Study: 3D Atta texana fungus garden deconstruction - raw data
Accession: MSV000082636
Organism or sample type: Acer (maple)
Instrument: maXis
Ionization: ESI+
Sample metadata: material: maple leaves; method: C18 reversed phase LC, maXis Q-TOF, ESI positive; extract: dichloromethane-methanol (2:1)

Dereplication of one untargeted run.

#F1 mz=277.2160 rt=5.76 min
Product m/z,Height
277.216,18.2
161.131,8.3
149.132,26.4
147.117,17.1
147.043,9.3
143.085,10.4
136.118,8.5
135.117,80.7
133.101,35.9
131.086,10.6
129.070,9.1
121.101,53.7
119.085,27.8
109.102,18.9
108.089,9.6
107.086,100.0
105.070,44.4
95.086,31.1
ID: Composition C18H29O2+; not identified further. Estimated probability 1.00.
Assigned peaks: 95.086 C7H11+ | 105.070 C8H9+ | 107.086 C8H11+ | 109.102 C8H13+ | 119.085 C9H11+ | 121.101 C9H13+ | 129.070 C10H9+ | 131.086 C10H11+ | 133.101 C10H13+ | 135.117 C10H15+ | 143.085 C11H11+ | 147.117 C11H15+ | 149.132 C11H17+ | 277.216 C18H29O2+ (precursor)

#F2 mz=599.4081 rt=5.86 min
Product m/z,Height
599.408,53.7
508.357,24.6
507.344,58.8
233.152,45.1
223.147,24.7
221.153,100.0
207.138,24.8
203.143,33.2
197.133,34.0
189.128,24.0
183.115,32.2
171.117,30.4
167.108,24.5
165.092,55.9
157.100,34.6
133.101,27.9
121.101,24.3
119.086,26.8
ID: Composition C40H55O4+; not identified further. Class: Prenol lipids. Estimated probability 0.99.
Assigned peaks: 119.086 C9H11+ | 121.101 C9H13+ | 133.101 C10H13+ | 157.100 C12H13+ | 165.092 C10H13O2+ | 167.108 C10H15O2+ | 171.117 C13H15+ | 189.128 C13H17O+ | 197.133 C15H17+ | 203.143 C14H19O+ | 207.138 C13H19O2+ | 221.153 C14H21O2+ | 508.357 C33H48O4+• | 599.408 C40H55O4+ (precursor)

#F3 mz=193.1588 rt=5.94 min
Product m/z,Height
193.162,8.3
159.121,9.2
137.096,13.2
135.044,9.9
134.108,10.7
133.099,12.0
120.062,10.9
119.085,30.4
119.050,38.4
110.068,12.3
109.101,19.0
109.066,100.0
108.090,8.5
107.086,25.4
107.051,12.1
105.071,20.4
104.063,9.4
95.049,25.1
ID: Likely formula C13H20O ([M+H]+, ion C13H21O+). Estimated probability 0.91.
Assigned peaks: 95.049 C6H7O+ | 105.071 C8H9+ | 107.086 C8H11+ | 109.066 C7H9O+ | 109.101 C8H13+ | 119.085 C9H11+ | 137.096 C9H13O+

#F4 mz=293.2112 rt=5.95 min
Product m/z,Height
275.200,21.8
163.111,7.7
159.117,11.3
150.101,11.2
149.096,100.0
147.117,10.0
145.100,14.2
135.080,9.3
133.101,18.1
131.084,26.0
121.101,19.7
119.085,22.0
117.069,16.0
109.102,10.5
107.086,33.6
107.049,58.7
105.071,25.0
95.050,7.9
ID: Composition C18H29O3+; not identified further. Estimated probability 1.00.
Assigned peaks: 95.050 C6H7O+ | 105.071 C8H9+ | 107.049 C7H7O+ | 107.086 C8H11+ | 109.102 C8H13+ | 117.069 C9H9+ | 119.085 C9H11+ | 121.101 C9H13+ | 133.101 C10H13+ | 135.080 C9H11O+ | 145.100 C11H13+ | 147.117 C11H15+ | 149.096 C10H13O+ | 159.117 C12H15+ | 163.111 C11H15O+ | 275.200 C18H27O2+

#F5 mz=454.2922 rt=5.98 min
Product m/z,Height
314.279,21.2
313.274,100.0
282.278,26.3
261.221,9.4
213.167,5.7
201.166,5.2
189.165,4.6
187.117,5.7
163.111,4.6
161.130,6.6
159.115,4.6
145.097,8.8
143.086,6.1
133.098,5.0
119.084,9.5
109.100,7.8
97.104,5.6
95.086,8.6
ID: [M+H]+ of LPE 16:0, C21H44NO7P (rule-based lipid annotation).
Assigned peaks: 95.086 C7H11+ | 109.100 C8H13+ | 143.086 C11H11+ | 261.221 C18H29O+ | 282.278 C18H36NO+ | 313.274 C19H37O3+

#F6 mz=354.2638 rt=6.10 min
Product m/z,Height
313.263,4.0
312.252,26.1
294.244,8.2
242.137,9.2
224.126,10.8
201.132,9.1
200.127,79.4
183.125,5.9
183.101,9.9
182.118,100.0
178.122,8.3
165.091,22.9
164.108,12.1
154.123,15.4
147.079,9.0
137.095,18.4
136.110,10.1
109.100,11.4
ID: Composition C20H36NO4+; not identified further. Estimated probability 1.00.
Assigned peaks: 137.095 C9H13O+ | 154.123 C9H16NO+ | 164.108 C10H14NO+ | 165.091 C10H13O2+ | 178.122 C11H16NO+ | 182.118 C10H16NO2+ | 200.127 C10H18NO3+ | 294.244 C18H32NO2+ | 312.252 C18H34NO3+

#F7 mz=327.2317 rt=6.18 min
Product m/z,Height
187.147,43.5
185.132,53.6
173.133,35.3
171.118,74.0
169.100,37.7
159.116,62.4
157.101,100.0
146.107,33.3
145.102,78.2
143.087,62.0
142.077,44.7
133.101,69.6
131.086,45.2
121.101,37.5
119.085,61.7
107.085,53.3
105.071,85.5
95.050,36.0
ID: Composition C22H31O2+; not identified further. Estimated probability 0.98.
Assigned peaks: 105.071 C8H9+ | 107.085 C8H11+ | 119.085 C9H11+ | 121.101 C9H13+ | 131.086 C10H11+ | 133.101 C10H13+ | 142.077 C11H10+• | 145.102 C11H13+ | 157.101 C12H13+ | 171.118 C13H15+ | 173.133 C13H17+

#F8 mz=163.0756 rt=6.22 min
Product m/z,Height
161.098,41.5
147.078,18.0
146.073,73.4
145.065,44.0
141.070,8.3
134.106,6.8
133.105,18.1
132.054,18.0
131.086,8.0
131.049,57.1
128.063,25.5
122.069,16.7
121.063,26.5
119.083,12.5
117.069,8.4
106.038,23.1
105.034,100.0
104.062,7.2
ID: Composition C10H11O2+; not identified further. Estimated probability 1.00.
Assigned peaks: 105.034 C7H5O+ | 128.063 C10H8+• | 131.049 C9H7O+ | 145.065 C10H9O+ | 146.073 C10H10O+•

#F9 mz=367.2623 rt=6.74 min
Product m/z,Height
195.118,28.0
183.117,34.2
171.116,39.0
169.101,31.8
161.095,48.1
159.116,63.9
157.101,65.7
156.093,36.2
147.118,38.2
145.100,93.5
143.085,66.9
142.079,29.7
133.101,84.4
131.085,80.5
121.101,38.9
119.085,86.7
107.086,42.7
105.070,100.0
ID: Composition C25H35O2+; not identified further. Estimated probability 0.97.
Assigned peaks: 105.070 C8H9+ | 107.086 C8H11+ | 119.085 C9H11+ | 121.101 C9H13+ | 131.085 C10H11+ | 133.101 C10H13+ | 143.085 C11H11+ | 147.118 C11H15+ | 156.093 C12H12+• | 157.101 C12H13+ | 169.101 C13H13+ | 171.116 C13H15+ | 183.117 C14H15+ | 195.118 C15H15+

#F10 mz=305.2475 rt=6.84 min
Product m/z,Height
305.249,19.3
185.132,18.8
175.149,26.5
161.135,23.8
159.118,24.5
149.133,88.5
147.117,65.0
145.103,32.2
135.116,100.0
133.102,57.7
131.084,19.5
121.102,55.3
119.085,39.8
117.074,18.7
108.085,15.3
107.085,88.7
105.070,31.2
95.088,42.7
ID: Composition C20H33O2+; not identified further. Estimated probability 1.00.
Assigned peaks: 105.070 C8H9+ | 119.085 C9H11+ | 121.102 C9H13+ | 133.102 C10H13+ | 135.116 C10H15+ | 147.117 C11H15+ | 149.133 C11H17+ | 159.118 C12H15+ | 175.149 C13H19+ | 305.249 C20H33O2+ (precursor)

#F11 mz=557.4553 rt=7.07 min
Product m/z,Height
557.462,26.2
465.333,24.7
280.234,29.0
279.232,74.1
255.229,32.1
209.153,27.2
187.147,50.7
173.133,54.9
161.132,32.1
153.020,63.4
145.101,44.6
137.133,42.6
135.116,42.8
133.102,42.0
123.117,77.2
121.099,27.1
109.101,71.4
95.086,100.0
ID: Composition C36H61O4+; not identified further. Estimated probability 0.93.
Assigned peaks: 95.086 C7H11+ | 109.101 C8H13+ | 123.117 C9H15+ | 133.102 C10H13+ | 137.133 C10H17+ | 145.101 C11H13+ | 161.132 C12H17+ | 173.133 C13H17+ | 209.153 C13H21O2+ | 279.232 C18H31O2+ | 557.462 C36H61O4+ (precursor)

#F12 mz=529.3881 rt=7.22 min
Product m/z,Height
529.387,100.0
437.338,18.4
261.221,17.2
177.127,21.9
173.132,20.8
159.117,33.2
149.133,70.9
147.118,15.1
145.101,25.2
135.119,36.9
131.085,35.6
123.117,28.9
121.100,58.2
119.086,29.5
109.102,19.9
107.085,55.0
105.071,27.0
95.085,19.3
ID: Composition C33H53O5+; not identified further. Estimated probability 0.99.
Assigned peaks: 95.085 C7H11+ | 105.071 C8H9+ | 107.085 C8H11+ | 109.102 C8H13+ | 119.086 C9H11+ | 121.100 C9H13+ | 123.117 C9H15+ | 131.085 C10H11+ | 145.101 C11H13+ | 147.118 C11H15+ | 149.133 C11H17+ | 159.117 C12H15+ | 173.132 C13H17+ | 177.127 C12H17O+ | 261.221 C18H29O+ | 529.387 C33H53O5+ (precursor)

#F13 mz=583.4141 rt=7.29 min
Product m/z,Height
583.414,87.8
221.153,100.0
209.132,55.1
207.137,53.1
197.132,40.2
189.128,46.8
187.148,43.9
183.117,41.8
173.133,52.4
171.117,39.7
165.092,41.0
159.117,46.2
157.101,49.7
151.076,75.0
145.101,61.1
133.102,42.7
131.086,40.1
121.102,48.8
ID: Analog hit: Zeaxanthin | CC(C=CC=C(C)C=CC1=C(C)CC(O)CC1(C)C)=CC=CC=C(C)C=CC=C(C)C=CC1=C(C)CC(O)CC1(C)C | [M+H]+ | delta +13.9793 | +O -H2. So [M+H]+ of C40H54O3. The formula is firmer than the structure.
Assigned peaks: 121.102 C9H13+ | 131.086 C10H11+ | 133.102 C10H13+ | 145.101 C11H13+ | 157.101 C12H13+ | 159.117 C12H15+ | 171.117 C13H15+ | 173.133 C13H17+ | 183.117 C14H15+ | 187.148 C14H19+ | 189.128 C13H17O+ | 197.132 C15H17+ | 209.132 C16H17+ | 583.414 C40H55O3+ (precursor)

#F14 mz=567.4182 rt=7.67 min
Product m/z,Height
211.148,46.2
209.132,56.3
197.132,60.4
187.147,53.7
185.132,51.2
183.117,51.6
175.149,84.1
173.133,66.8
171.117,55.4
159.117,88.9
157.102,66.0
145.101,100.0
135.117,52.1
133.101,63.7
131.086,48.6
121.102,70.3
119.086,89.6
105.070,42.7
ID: Composition C40H55O2+; not identified further. Estimated probability 1.00.
Assigned peaks: 105.070 C8H9+ | 119.086 C9H11+ | 121.102 C9H13+ | 131.086 C10H11+ | 133.101 C10H13+ | 135.117 C10H15+ | 145.101 C11H13+ | 157.102 C12H13+ | 159.117 C12H15+ | 171.117 C13H15+ | 173.133 C13H17+ | 175.149 C13H19+ | 183.117 C14H15+ | 185.132 C14H17+ | 197.132 C15H17+ | 209.132 C16H17+ | 211.148 C16H19+

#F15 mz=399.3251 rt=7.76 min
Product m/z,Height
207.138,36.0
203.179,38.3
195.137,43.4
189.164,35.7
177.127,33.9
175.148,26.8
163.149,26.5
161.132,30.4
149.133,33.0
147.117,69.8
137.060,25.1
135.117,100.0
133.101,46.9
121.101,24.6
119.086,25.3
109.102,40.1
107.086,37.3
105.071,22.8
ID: Ion formula probably C27H43O2+. Estimated probability 0.82.
Assigned peaks: 105.071 C8H9+ | 107.086 C8H11+ | 109.102 C8H13+ | 119.086 C9H11+ | 121.101 C9H13+ | 133.101 C10H13+ | 135.117 C10H15+ | 137.060 C8H9O2+ | 147.117 C11H15+ | 149.133 C11H17+ | 163.149 C12H19+ | 175.148 C13H19+ | 177.127 C12H17O+ | 189.164 C14H21+ | 203.179 C15H23+ | 207.138 C13H19O2+

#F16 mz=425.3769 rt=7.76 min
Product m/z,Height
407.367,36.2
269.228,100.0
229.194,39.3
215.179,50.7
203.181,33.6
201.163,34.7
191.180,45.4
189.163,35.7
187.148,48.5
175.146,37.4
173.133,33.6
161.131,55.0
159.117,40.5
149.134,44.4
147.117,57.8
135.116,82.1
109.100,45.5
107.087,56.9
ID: Composition C30H49O+; not identified further. Estimated probability 0.99.
Assigned peaks: 107.087 C8H11+ | 109.100 C8H13+ | 135.116 C10H15+ | 147.117 C11H15+ | 159.117 C12H15+ | 173.133 C13H17+ | 187.148 C14H19+ | 191.180 C14H23+ | 201.163 C15H21+ | 203.181 C15H23+ | 215.179 C16H23+ | 229.194 C17H25+ | 269.228 C20H29+ | 407.367 C30H47+

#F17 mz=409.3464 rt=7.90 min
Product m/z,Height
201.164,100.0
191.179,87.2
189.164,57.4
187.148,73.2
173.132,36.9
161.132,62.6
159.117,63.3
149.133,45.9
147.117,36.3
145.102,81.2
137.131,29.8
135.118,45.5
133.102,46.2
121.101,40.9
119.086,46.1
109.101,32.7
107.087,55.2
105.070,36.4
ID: Composition C29H45O+; not identified further. May be an in-source fragment. Estimated probability 1.00.
Assigned peaks: 105.070 C8H9+ | 107.087 C8H11+ | 109.101 C8H13+ | 119.086 C9H11+ | 121.101 C9H13+ | 133.102 C10H13+ | 135.118 C10H15+ | 145.102 C11H13+ | 147.117 C11H15+ | 149.133 C11H17+ | 159.117 C12H15+ | 161.132 C12H17+ | 173.132 C13H17+ | 187.148 C14H19+ | 189.164 C14H21+ | 191.179 C14H23+ | 201.164 C15H21+

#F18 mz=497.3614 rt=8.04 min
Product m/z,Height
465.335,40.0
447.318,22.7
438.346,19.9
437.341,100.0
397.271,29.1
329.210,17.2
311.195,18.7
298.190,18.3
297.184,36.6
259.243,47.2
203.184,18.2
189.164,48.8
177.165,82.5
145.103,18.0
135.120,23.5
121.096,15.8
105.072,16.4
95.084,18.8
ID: Composition C32H49O4+; not identified further. Estimated probability 0.91.
Assigned peaks: 177.165 C13H21+ | 189.164 C14H21+ | 259.243 C19H31+ | 297.184 C20H25O2+ | 329.210 C21H29O3+ | 437.341 C30H45O2+ | 465.335 C31H45O3+

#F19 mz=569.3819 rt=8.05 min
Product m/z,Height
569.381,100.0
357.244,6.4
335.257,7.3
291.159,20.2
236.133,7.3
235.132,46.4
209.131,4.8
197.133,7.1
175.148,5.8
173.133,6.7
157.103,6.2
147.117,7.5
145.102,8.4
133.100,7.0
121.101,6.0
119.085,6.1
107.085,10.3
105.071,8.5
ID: Likely formula C33H54O6 ([M+Na]+, ion C33H54NaO6+). Estimated probability 0.95.
Assigned peaks: 107.085 C8H11+ | 119.085 C9H11+ | 121.101 C9H13+ | 145.102 C11H13+ | 147.117 C11H15+ | 173.133 C13H17+ | 175.148 C13H19+ | 197.133 C15H17+ | 235.132 C14H19O3+ | 291.159 C17H23O4+ | 357.244 C23H33O3+ | 569.381 C33H54NaO6+ (precursor)

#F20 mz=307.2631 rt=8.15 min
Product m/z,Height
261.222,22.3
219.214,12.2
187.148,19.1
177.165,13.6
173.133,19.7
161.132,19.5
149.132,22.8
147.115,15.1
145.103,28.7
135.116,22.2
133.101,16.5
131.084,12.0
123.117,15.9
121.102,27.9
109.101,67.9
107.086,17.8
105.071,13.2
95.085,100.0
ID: Composition C20H35O2+; not identified further. Estimated probability 1.00.
Assigned peaks: 95.085 C7H11+ | 107.086 C8H11+ | 109.101 C8H13+ | 121.102 C9H13+ | 123.117 C9H15+ | 133.101 C10H13+ | 149.132 C11H17+ | 161.132 C12H17+ | 177.165 C13H21+ | 261.222 C18H29O+
